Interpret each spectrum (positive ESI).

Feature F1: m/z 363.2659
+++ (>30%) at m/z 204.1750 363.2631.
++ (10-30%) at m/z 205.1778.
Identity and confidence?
C21H35N2O3+; most likely C21H34N2O3 as [M+H]+. No structure assigned. Likely class: Carboxylic acids and derivatives. (p = 0.99). Eluted at 403 s.
Possible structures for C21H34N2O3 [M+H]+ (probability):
  CCCCCCNC(Cc1ccccc1)C(=O)NC(CC(C)C)C(=O)O (in silico) 0.12
  not listed 0.88

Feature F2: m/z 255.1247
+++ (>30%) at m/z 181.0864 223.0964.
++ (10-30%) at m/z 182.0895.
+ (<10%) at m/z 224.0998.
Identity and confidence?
C13H19O5+; most likely C13H18O5 as [M+H]+. No structure assigned. (p = 0.96). Eluted at 415 s.

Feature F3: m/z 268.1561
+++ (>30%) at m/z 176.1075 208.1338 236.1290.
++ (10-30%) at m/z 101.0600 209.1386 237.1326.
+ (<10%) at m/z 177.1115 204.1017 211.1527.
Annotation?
Assigned ions: 236.1290 C13H18NO3+, 208.1338 C12H18NO2+. C14H22NO4+; most likely C14H21NO4 as [M+H]+. No structure assigned. (p = 0.98). Eluted at 421 s.

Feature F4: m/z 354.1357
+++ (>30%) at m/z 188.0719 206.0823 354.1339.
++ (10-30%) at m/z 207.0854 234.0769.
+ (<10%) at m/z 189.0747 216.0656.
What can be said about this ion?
Assigned ions: 234.0769 C12H12NO4+, 216.0656 C12H10NO3+, 206.0823 C11H12NO3+, 188.0719 C11H10NO2+. The ion is C20H20NO5+. Likely class: Isoquinolines and derivatives. (p = 1.00). Eluted at 424 s.

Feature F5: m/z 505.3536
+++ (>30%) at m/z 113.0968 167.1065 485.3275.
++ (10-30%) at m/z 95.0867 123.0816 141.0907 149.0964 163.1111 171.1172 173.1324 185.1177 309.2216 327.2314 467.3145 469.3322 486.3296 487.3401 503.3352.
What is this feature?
Fragments: 487.3401 C30H47O5+, 327.2314 C22H31O2+, 173.1324 C13H17+, 167.1065 C10H15O2+, 113.0968 C7H13O+, 95.0867 C7H11+. The ion is C30H49O6+. Likely class: Steroids and steroid derivatives. (p = 0.98). Eluted at 425 s.

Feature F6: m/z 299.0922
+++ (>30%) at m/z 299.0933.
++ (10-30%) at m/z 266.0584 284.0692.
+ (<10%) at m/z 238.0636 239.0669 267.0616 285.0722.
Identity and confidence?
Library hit: 5-hydroxy-6,7-dimethoxyflavone; C17H14O5; [M+H]+; COc1cc2oc(-c3ccccc3)cc(=O)c2c(O)c1OC. Compound class: Phenylpropanoids and polyketides / Flavonoids. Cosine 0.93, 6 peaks. Eluted at 425 s.

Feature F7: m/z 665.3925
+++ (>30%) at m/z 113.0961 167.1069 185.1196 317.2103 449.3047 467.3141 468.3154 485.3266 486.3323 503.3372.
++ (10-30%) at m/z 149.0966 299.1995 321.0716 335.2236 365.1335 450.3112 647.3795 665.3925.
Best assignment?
Fragment formulas: 485.3266 C30H45O5+, 113.0961 C7H13O+. The ion is C36H57O11+. Likely class: Steroids and steroid derivatives. (p = 1.00). Eluted at 429 s.

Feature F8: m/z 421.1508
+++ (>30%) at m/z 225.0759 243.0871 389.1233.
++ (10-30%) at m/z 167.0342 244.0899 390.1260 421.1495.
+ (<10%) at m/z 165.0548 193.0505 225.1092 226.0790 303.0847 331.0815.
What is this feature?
The precursor loses CH4O (methanol) to 389.1233. C21H24O9, seen as [M+H]+. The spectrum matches methyl 3,5-dimethoxy-2-[5-methoxy-6-(2-methoxypropyl)-4-oxopyran-3-carbonyl]benzoate, COC(=O)c1cc(OC)cc(OC)c1C(=O)c1coc(CC(C)OC)c(OC)c1=O (MSI level 2). Compound class: Organic oxygen compounds > Organooxygen compounds. Eluted at 448 s.

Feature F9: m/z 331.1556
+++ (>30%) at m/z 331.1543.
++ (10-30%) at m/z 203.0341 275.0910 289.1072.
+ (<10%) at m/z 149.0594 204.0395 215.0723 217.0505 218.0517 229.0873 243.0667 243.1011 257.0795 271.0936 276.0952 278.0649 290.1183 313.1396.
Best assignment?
C19H23O5+; most likely C19H22O5 as [M+H]+. No structure assigned. Likely class: Coumarins and derivatives. (p = 0.98). Eluted at 451 s.

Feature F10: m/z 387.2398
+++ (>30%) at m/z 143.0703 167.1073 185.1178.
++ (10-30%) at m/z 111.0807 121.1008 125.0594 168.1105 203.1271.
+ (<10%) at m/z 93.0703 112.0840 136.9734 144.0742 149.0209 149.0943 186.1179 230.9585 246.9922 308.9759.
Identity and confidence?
Fragment formulas: 203.1271 C10H19O4+, 185.1178 C10H17O3+, 167.1073 C10H15O2+, 143.0703 C7H11O3+, 121.1008 C9H13+, 111.0807 C7H11O+. C20H34O7, [M+H]+: 2-[5-[2-[2-[5-(2-hydroxypropyl)oxolan-2-yl]propanoyloxy]propyl]oxolan-2-yl]propanoic acid or an isomer (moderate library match). CC(O)CC1CCC(C(C)C(=O)OC(C)CC2CCC(C(C)C(=O)O)O2)O1. (Carboxylic acids and derivatives). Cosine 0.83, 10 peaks. Eluted at 452 s.

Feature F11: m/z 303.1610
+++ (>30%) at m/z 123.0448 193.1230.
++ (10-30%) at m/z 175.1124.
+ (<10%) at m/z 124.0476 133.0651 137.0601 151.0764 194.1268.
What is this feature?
Fragment formulas: 193.1230 C12H17O2+, 123.0448 C7H7O2+. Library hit: Nordihydroguaiaretic acid; C18H22O4; [M+H]+; c1cc(CC(C)C(C)Cc2ccc(O)c(O)c2)cc(O)c1O. Compound class: Dibenzylbutane lignans. Eluted at 461 s.

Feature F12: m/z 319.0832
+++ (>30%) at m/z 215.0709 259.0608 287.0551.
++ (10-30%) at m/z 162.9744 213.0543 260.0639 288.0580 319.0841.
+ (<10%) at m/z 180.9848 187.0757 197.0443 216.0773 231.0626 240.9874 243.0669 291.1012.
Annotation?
Fragments: 287.0551 C15H11O6+, 259.0608 C14H11O5+, 215.0709 C13H11O3+. C16H15O7+; most likely C16H14O7 as [M+H]+. No structure assigned. (p = 0.94). Eluted at 465 s.
Possible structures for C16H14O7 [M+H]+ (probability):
  COC(=O)C1c2c(oc3cc(CO)cc(O)c3c2=O)C=CC1O 0.09
  Mycochromone, C=Cc1oc2cccc(O)c2c(=O)c1C(C(=O)OC)C(=O)OC 0.03
  not listed 0.88

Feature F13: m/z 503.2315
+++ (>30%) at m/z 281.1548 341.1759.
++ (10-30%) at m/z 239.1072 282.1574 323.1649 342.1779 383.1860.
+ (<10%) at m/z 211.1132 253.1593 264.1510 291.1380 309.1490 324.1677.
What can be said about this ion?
Fragment formulas: 341.1759 C21H25O4+, 323.1649 C21H23O3+, 281.1548 C19H21O2+. Level 2: C27H36O10 | [M+H-H2O]+ | C(C)(=O)OC1C(O)c2cc(C(C)C)cc(O)c2C2(C)C(OC(C)=O)CC(OC(C)=O)C(C)(C(=O)OC)C12. Belongs to Lipids and lipid-like molecules > Steroids and steroid derivatives. Eluted at 479 s.

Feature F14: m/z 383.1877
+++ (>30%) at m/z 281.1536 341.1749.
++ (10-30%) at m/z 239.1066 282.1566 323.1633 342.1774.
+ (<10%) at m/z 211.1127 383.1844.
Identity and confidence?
Peaks explained: 341.1749 C21H25O4+, 323.1633 C21H23O3+, 281.1536 C19H21O2+, 239.1066 C16H15O2+. The ion is C23H27O5+. Likely class: Prenol lipids. (p = 0.99). Eluted at 479 s.
Possible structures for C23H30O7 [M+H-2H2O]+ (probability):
  COC(=O)C1(C)CCC(=O)C2(C)c3c(O)cc(C(C)C)cc3C(O)C(OC(C)=O)C12 0.27
  not listed 0.73

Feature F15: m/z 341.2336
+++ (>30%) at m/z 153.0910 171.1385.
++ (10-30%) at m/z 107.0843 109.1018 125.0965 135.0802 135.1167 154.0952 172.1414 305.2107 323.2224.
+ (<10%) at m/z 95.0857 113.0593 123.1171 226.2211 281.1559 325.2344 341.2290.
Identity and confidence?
Peaks explained: 171.1385 C10H19O2+, 153.0910 C9H13O2+. The ion is C19H33O5+. (p = 1.00). Eluted at 490 s.

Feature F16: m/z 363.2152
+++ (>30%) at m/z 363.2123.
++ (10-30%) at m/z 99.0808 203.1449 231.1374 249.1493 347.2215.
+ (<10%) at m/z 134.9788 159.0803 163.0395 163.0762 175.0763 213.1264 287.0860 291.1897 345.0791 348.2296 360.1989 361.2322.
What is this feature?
The ion is C19H32NaO5+. Another ion of the same compound would help confirm this. (p = 0.98). Eluted at 490 s.

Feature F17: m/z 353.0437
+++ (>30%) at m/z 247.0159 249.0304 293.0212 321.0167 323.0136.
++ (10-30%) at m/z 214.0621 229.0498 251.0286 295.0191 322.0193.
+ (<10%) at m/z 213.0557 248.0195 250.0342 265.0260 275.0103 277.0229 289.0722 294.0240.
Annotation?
C16H14ClO7+; most likely C16H13ClO7 as [M+H]+. No structure assigned. (p = 0.99). Eluted at 492 s.
Possible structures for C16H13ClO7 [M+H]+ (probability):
  Chloromonilinic acid B, COC(=O)Cc1c(C(Cl)=CC(=O)O)oc2cc(C)cc(O)c2c1=O 0.18
  not listed 0.82

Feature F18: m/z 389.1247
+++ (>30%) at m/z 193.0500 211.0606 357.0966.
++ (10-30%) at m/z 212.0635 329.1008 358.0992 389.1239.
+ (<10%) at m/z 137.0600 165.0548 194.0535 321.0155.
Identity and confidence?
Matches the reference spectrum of 3-O-methylfunicone. Formula C20H20O8, ion [M+H]+, structure CC=Cc1occ(C(=O)c2c(OC)cc(OC)cc2C(=O)OC)c(=O)c1OC. Belongs to Organic oxygen compounds > Organooxygen compounds. Eluted at 494 s.

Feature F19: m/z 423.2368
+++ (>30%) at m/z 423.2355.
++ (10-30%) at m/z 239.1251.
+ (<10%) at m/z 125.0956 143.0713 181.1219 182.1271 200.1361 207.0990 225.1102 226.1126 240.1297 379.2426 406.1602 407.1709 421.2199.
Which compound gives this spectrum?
Fragment formulas: 239.1251 C11H20NaO4+, 225.1102 C10H18NaO4+, 207.0990 C10H16NaO3+. [M+Na]+ of C21H36O7. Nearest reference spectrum Bonactin, CCC(O)CC1CCC(C(C)C(=O)OC(C)CC2CCC(C(C)C(=O)O)O2)O1; the fit is partial, so an isomer is as likely. (Organic acids and derivatives / Carboxylic acids and derivatives). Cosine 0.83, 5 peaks. Eluted at 499 s.

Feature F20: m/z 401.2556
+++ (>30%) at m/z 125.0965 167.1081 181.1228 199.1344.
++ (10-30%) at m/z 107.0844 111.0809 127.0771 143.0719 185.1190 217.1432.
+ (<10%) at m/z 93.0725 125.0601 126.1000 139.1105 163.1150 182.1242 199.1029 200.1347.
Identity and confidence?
The ion is C21H37O7+. Another ion of the same compound would help confirm this. (p = 0.95). Eluted at 501 s.

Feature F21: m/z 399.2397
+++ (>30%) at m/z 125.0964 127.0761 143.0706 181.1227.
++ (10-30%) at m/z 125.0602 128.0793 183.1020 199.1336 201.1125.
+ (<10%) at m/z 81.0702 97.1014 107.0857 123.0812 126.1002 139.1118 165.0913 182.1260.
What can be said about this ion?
Assigned ions: 201.1125 C10H17O4+, 183.1020 C10H15O3+, 181.1227 C11H17O2+, 143.0706 C7H11O3+, 127.0761 C7H11O2+, 125.0964 C8H13O+. [M+H]+ of 2-[5-[2-[2-[5-(2-oxopropyl)oxolan-2-yl]propanoyloxy]butyl]oxolan-2-yl]propanoic acid (C21H34O7); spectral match. CCC(CC1CCC(C(C)C(=O)O)O1)OC(=O)C(C)C1CCC(CC(C)=O)O1. Belongs to Organic acids and derivatives > Carboxylic acids and derivatives. Eluted at 504 s.

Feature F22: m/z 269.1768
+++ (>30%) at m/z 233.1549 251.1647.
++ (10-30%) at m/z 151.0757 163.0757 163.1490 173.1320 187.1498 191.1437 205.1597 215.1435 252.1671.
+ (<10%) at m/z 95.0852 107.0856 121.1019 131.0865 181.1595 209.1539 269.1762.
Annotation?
Assigned ions: 251.1647 C15H23O3+, 233.1549 C15H21O2+, 205.1597 C14H21O+, 163.1490 C12H19+. C15H25O4+; most likely C15H24O4 as [M+H]+. No structure assigned. (p = 0.77). Eluted at 506 s.

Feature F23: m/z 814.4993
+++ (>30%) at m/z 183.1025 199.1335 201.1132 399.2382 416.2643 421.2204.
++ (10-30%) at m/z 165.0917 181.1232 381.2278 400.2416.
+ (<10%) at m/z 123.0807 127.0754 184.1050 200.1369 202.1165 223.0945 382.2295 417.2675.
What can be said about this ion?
The ion is C42H72NO14+. (p = 0.97). Eluted at 507 s.

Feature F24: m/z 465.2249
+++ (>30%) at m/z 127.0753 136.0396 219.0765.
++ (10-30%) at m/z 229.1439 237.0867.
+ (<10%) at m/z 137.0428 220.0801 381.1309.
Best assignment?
Assigned ions: 237.0867 C11H13N2O4+, 229.1439 C12H21O4+, 219.0765 C11H11N2O3+, 136.0396 C7H6NO2+, 127.0753 C7H11O2+. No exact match. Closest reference: 2-ethyl-4-[(z)-2-[(3-formamido-2-hydroxybenzoyl)amino]but-2-enoyl]oxy-3-(2-methylbutanoyloxy)pentanoic acid, CC=C(NC(=O)c1cccc(NC=O)c1O)C(=O)OC(C)C(OC(=O)C(C)CC)C(CC)C(=O)O ([M+H]+ 493.2181), shifted by -27.9949 (-CO). Ion C23H33N2O8+, neutral C23H32N2O8. The formula is firmer than the structure. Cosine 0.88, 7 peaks. Eluted at 515 s.

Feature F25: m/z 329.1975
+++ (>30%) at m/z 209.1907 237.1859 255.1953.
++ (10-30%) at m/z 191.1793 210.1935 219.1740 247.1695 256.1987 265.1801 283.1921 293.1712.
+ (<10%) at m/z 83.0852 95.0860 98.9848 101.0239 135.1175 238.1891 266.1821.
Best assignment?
Fragment formulas: 265.1801 C16H25O3+, 255.1953 C15H27O3+, 237.1859 C15H25O2+, 209.1907 C14H25O+. Formula C17H28O6, ion [M+H]+. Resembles 2-[(1S)-1-carboxyundecyl]-5-oxotetrahydrofuran-2-carboxylic acid (CCCCCCCCCCC(C(=O)O)C1(C(=O)O)CCC(=O)O1) but not peak for peak; possibly an isomer. Chain, branch and double-bond positions are not determined. Compound class: Organic acids and derivatives > Carboxylic acids and derivatives. Eluted at 520 s.

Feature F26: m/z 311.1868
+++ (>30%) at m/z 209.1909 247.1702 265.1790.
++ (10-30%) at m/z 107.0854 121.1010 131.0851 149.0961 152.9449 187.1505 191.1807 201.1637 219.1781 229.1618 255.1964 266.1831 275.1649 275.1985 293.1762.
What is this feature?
Fragment formulas: 293.1762 C17H25O4+, 265.1790 C16H25O3+, 247.1702 C16H23O2+, 209.1909 C14H25O+. The ion is C17H27O5+. (p = 1.00). Eluted at 521 s.

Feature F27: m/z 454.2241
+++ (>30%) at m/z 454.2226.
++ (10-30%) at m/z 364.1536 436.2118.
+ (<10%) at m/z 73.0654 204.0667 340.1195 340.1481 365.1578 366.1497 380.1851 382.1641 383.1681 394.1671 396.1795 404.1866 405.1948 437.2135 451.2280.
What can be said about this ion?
Assigned ions: 436.2118 C26H30NO5+, 382.1641 C22H24NO5+, 364.1536 C22H22NO4+. Tentative composition C26H32NO6+. (p = 0.88). Eluted at 525 s.

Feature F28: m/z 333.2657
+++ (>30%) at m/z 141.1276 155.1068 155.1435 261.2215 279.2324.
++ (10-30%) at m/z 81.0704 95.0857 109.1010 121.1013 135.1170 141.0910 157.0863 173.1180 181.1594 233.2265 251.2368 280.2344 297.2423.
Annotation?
The ion is C18H37O5+. Another ion of the same compound would help confirm this. (p = 0.94). Eluted at 526 s.

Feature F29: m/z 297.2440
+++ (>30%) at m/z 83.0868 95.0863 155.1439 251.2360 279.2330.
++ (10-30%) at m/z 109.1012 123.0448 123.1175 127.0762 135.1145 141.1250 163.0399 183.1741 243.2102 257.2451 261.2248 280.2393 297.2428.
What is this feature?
Main product ions: 279.2330 C18H31O2+, 251.2360 C17H31O+, 243.2102 C18H27+, 155.1439 C10H19O+, 109.1012 C8H13+, 95.0863 C7H11+. The ion is C18H33O3+. (p = 0.99). Eluted at 529 s.

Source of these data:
Acquired on: Maxis II HD Bruker q-TOF
Study design: A spectral library dataset of NIH natural products plate 15 acquired with different MS/MS precursor filtering (isolation) windows from 0.5 to 10 Da. The design tests how window width affects acquisition; blanks are included.
Material: NIH natural products library plate 15
Method: filtering window 8 Da
Project: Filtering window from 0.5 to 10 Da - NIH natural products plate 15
